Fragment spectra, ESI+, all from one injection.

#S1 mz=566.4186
{425.3975, 100} = C27H53O3+ | {300.2891, 31} = C18H38NO2+ | {271.2655, 31} | {426.4004, 28} | {247.2365, 23} | {149.1315, 19} = C11H17+ | {283.2824, 18} | {427.4233, 15} | {158.1431, 14} | {130.0608, 14} | {288.2238, 12} | {269.2800, 12} | {286.1901, 12} | {173.0154, 12} | {216.0577, 12} | {282.2776, 12} = C18H36NO+ | {394.4060, 12} = C26H52NO+ | {423.3376, 12} | {296.3387, 11} | {200.0656, 10} | {297.2818, 10} | {195.1747, 10} = C13H23O+ | {264.2705, 10} | {216.0782, 9} = C9H15NO3P+ | {272.2759, 9} | {178.1727, 9} | {95.0863, 9} = C7H11+ | {285.2886, 9}
Annotation: LPE 24:0, C29H60NO7P, [M+H]+; lysophosphatidylethanolamine by its class-specific fragments. Observed at 9.3 min.

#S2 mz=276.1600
{175.0635, 100} = C10H9NO2+• | {274.1823, 20} | {202.0868, 19} = C12H12NO2+ | {176.0635, 14} | {147.0677, 13} = C9H9NO+• | {189.0737, 11} | {276.1563, 8} = C16H22NO3+ (precursor) | {232.1270, 8} | {110.0897, 7} | {160.0760, 7} = C10H10NO+ | {188.0716, 7} = C11H10NO2+ | {188.9743, 7} | {146.0591, 7} = C9H8NO+ | {128.9844, 6} | {149.0225, 6} = C8H5O3+ | {203.0869, 6} | {132.0477, 6} | {174.1341, 6} | {247.1411, 6} | {133.0526, 6} | {119.0755, 6} | {236.0929, 6} | {174.0530, 5} | {240.1355, 5} | {177.0658, 5} | {200.0680, 5} | {216.1051, 5} | {260.0967, 5}
Annotation: C16H22NO3+; most likely C16H21NO3 as [M+H]+. No structure assigned. Class: Quinolines and derivatives. Observed at 9.3 min.
Structure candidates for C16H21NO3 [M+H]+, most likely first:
3-hydroxy-2-(7-hydroxyheptyl)-1H-quinolin-4-one, OCCCCCCCc1nc2ccccc2c(O)c1O (in silico) (0.09)
CCCC(O)CCCc1nc2ccccc2c(O)c1O (in silico) (0.04)
other (0.87)

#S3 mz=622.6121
{264.2682, 100} = C18H34N+ | {265.2683, 18} | {282.2770, 11} = C18H36NO+ | {283.2578, 8} | {340.3587, 8} = C22H46NO+ | {293.2119, 8} | {604.5882, 7} | {252.2675, 6} = C17H34N+ | {466.5391, 6} | {620.5624, 6} | {540.0415, 6} | {283.2865, 5} | {313.2709, 5} | {540.0007, 5} | {170.1514, 5} | {619.5873, 5} | {266.2584, 5} | {135.1167, 5} = C10H15+ | {250.2585, 5} | {157.1051, 4} | {181.1167, 4} | {278.2917, 4} | {258.9658, 4} | {365.2228, 4} | {194.1625, 4} | {485.4349, 4} | {416.0162, 4} | {464.5380, 4}
Annotation: Level 3: Cer 18:1;O2/22:0 | C40H79NO3 | [M+H]+. Observed at 9.8 min.

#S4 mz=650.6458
{264.2698, 100} = C18H34N+ | {282.2797, 58} = C18H36NO+ | {265.2726, 41} | {252.2697, 30} = C17H34N+ | {283.2834, 11} | {253.2630, 8} | {284.2981, 8} | {121.1036, 8} | {293.3090, 7} | {161.8245, 7} | {264.3048, 7} | {241.9597, 7} | {263.1191, 6} | {280.2791, 6} | {262.2525, 6} = C18H32N+ | {414.4015, 6} | {509.5996, 6} | {369.3916, 6} | {217.1908, 6} | {314.2805, 6} | {204.0692, 5} | {370.2861, 5} | {211.2039, 5} | {365.3152, 5} | {576.2144, 5} | {521.6268, 5} | {256.1498, 5} | {368.3948, 5}
Annotation: [M+H]+ of Cer 18:1;O2/24:0, C42H83NO3 (rule-based lipid annotation). Observed at 11.6 min.

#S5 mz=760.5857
{184.0736, 100} = C5H15NO4P+ | {690.6340, 23} | {760.5872, 20} = C42H83NO8P+ (precursor) | {689.6281, 17} | {185.0827, 16} = C12H11NO+• | {522.5939, 16} = C36H76N+ | {688.6314, 15} | {147.0679, 15} = C9H9NO+• | {515.5225, 15} | {216.9320, 14} | {647.5604, 14} = C41H75O5+ | {691.5305, 14} | {149.0172, 14} | {498.5461, 14} | {281.0970, 13} | {133.1642, 13} | {149.0002, 12} = C4H6O4P+ | {637.6240, 12} | {359.8479, 12} | {755.6514, 12} | {757.5579, 12} | {197.1120, 12} | {523.5974, 12} | {589.5380, 12} | {644.5896, 12} | {635.5026, 11} = C35H72O7P+ | {743.6456, 11} | {205.1629, 11}
Annotation: Level 3: PC 34:1 | C42H82NO8P | [M+H]+. Observed at 12.3 min.

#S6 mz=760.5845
{184.0745, 100} = C12H10NO+ | {522.5921, 21} | {757.8182, 11} | {185.0733, 9} | {517.5477, 9} | {757.6472, 9} | {163.0027, 8} | {226.2617, 8} | {174.1460, 8} | {274.9265, 8} | {112.1176, 8} | {155.1777, 8} | {658.7992, 7} | {104.1040, 7} | {117.0946, 7} | {482.5229, 7} | {164.9619, 7} | {293.2572, 7} | {356.9362, 7} | {508.5431, 7} = C34H70NO+ | {167.9676, 7} | {309.3062, 7} | {371.1042, 7} | {522.7701, 7} | {123.1175, 6} = C9H15+ | {477.2540, 6} | {643.5822, 6} | {133.0934, 6}
Annotation: phosphatidylcholine; PC 34:1; C42H82NO8P; [M+H]+. Only the total of carbons and double bonds is known. Observed at 12.5 min.

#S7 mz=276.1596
{175.0625, 100} = C10H9NO2+• | {176.0694, 33} = C10H10NO2+ | {188.0689, 30} | {274.1781, 16} | {174.0551, 15} = C10H8NO2+ | {202.0872, 14} = C12H12NO2+ | {147.0687, 12} = C9H9NO+• | {146.0609, 11} = C9H8NO+ | {205.1065, 9} | {216.1056, 8} | {102.9129, 8} | {146.0984, 7} | {132.0475, 7} | {104.0514, 6} | {163.1061, 6} | {246.1107, 6} = C14H16NO3+ | {118.0602, 6} | {170.0622, 6} | {173.1098, 6} | {191.0830, 6} | {203.0903, 6} | {172.8824, 6} | {189.0814, 6} | {219.0632, 6} | {121.0902, 6} | {107.0512, 5} | {142.0710, 5} | {177.0894, 5}
Annotation: C16H22NO3+; most likely C16H21NO3 as [M+H]+. No structure assigned. Observed at 12.5 min.

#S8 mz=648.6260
{264.2690, 100} = C18H34N+ | {282.2802, 59} = C18H36NO+ | {252.2670, 40} = C17H34N+ | {265.2677, 35} | {143.0840, 19} | {645.5314, 17} | {124.0942, 16} | {239.1534, 16} | {224.2477, 14} | {627.6359, 14} | {613.6099, 14} | {587.5908, 13} | {646.6281, 13} | {513.8638, 13} | {140.0782, 12} | {253.2716, 12} | {113.1047, 12} | {159.1171, 12} = C12H15+ | {139.0989, 12} | {135.1154, 11} | {377.1555, 11} | {388.6685, 11} | {600.5875, 11} | {630.5574, 11} | {392.2743, 11} | {520.5723, 11} | {138.1098, 11} | {631.6193, 11}
Annotation: [M+H]+ of Cer 18:1;O2/24:1, C42H81NO3 (rule-based lipid annotation). Observed at 12.8 min.

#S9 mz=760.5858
{184.0736, 100} = C5H15NO4P+ | {163.0003, 16} = CH8O7P+ | {617.5181, 16} | {757.6923, 10} | {258.1435, 10} | {758.6359, 9} | {309.2821, 9} | {618.5175, 9} = C35H73NO5P+ | {184.1039, 9} | {271.2740, 9} | {251.1602, 8} | {643.5159, 8} | {756.6689, 8} | {103.0421, 8} | {186.0862, 8} | {500.3264, 8} | {167.0391, 8} | {395.3558, 8} | {198.8608, 7} | {181.1972, 7} | {249.1387, 7} | {164.0800, 7} | {226.0526, 7} | {255.1546, 7} | {758.6773, 7} | {360.0264, 6} | {158.0620, 6} | {261.1781, 6}
Annotation: Lipid: PC 34:1 (C42H82NO8P, [M+H]+). Sum composition; the individual chains are not resolved. Observed at 12.8 min.

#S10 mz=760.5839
{184.0737, 100} = C5H15NO4P+ | {185.0747, 16} | {617.5113, 14} = C39H69O5+ | {760.5947, 14} | {162.9966, 13} | {496.5532, 12} | {504.5115, 12} = C34H66NO+ | {258.1497, 11} = C16H20NO2+ | {632.5701, 11} = C37H79NO4P+ | {148.9834, 10} | {161.0358, 10} = C6H10O3P+ | {270.1286, 10} | {167.0445, 10} | {153.1365, 10} | {165.0025, 9} | {174.1493, 9} = C9H20NO2+ | {256.1392, 9} | {325.0723, 9} | {166.0869, 9} = C9H12NO2+ | {256.2671, 9} | {253.2177, 9} | {474.3396, 8} | {609.4042, 8} | {642.0894, 8} | {393.2982, 8} = C24H41O4+ | {633.6354, 8} | {190.0930, 8} | {125.1103, 8}
Annotation: PC 34:1, C42H82NO8P, [M+H]+; phosphatidylcholine by its class-specific fragments. Observed at 12.9 min.

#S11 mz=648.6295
{264.2688, 100} = C18H34N+ | {265.2728, 31} | {282.2783, 30} = C18H36NO+ | {283.2858, 13} | {630.6133, 9} | {252.2691, 9} = C17H34N+ | {612.6133, 8} | {646.6318, 8} | {266.2704, 8} | {279.2316, 6} = C18H31O2+ | {143.0799, 5} | {151.1511, 5} | {310.3039, 5} | {255.2215, 4} | {645.3344, 4} | {213.2045, 4} | {280.2257, 4} = C17H30NO2+ | {348.2218, 4} | {329.3305, 4} | {139.0477, 4} | {278.2493, 4} | {288.9439, 4} | {131.0674, 4} | {248.2424, 4} | {280.2658, 4} | {219.1224, 4} | {311.3454, 4} | {211.2384, 4}
Annotation: Lipid: Cer 18:1;O2/24:1 (C42H81NO3, [M+H]+). Double-bond positions are not determined. Observed at 13.0 min.

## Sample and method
Source given for the study: Pseudomonas aeruginosa group
Acquired on: maXis
Study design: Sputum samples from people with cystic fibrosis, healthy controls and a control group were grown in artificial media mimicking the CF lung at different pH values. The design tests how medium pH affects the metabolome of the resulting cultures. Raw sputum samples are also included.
Run details: setting: pH 85; material: sputum culture in artificial CF medium; health: cystic fibrosis
Data set: WinCF pH Experiments
